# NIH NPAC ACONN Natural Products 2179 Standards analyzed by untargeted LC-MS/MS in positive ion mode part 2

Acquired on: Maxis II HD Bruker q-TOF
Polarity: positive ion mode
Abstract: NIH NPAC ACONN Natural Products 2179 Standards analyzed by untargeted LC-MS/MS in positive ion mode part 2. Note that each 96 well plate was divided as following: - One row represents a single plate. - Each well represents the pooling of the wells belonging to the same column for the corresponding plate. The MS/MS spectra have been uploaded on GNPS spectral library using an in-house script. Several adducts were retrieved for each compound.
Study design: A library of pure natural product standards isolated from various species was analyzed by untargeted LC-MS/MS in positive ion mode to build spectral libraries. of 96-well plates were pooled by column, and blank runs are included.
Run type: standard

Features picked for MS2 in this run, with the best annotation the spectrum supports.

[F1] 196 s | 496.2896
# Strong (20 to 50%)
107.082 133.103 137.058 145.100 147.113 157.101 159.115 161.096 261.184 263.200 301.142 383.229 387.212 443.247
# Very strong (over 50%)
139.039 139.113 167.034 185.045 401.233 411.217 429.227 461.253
The ion is C26H42NO8+. (p = 0.99)

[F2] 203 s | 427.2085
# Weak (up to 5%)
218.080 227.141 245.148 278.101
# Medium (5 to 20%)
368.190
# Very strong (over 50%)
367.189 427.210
The ion is C23H32NaO6+. (p = 1.00).
Ranked candidates for C23H32O6 [M+Na]+: CC(=O)OC1CC(=O)C2(C)C3CC4=C(OC(C)CC4=O)OC3(C)CCC2C1(C)C: 0.17; none of these: 0.83

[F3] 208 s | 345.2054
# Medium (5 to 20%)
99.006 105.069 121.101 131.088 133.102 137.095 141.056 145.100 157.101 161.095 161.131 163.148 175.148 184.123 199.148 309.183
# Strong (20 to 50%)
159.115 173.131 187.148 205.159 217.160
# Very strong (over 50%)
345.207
C21H29O4+; most likely C21H28O4 as [M+H]+. No structure assigned. Likely class: Naphthopyrans. (p = 0.92).
Ranked candidates for C21H28O4 [M+H]+: CC1CC(=O)C2=C(O1)OC1(C)CCC3C(C)(C)C=CC(=O)C3(C)C1C2: 0.28; CC1CC2=C(CC3C(C)(CCC4C(C)(C)C=CC(=O)C43C)O2)C(=O)O1: 0.07; none of these: 0.65

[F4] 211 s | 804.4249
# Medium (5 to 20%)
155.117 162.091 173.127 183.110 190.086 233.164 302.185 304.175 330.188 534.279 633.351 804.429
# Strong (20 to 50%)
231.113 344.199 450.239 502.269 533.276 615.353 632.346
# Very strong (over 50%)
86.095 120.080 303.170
C42H58N7O9+; most likely C42H57N7O9 as [M+H]+. No structure assigned. (p = 0.92).
Ranked candidates for C42H57N7O9 [M+H]+: CC=C1NC(=O)C(C)NC(=O)C(C(C)C)NC(=O)C(NC(=O)C(Cc2ccccc2)NC(=O)C(CC(C)C)NC(=O)C(Cc2ccccc2)NC(C)=O)C(C)OC1=O: 0.44; none of these: 0.56

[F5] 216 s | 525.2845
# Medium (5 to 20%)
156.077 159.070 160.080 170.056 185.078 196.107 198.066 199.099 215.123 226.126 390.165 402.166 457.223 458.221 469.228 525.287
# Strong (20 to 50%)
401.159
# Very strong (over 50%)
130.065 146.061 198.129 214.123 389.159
C32H37N4O3+; most likely C32H36N4O3 as [M+H]+. No structure assigned. (p = 0.91)

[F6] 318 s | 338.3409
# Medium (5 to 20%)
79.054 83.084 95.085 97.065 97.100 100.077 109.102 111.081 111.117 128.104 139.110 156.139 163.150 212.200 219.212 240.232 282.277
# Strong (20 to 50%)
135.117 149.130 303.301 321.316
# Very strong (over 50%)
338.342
Lipid FA 22:1 amide (C22H43NO, [M+H]+); chains and positions are not fixed. (p = 0.93)
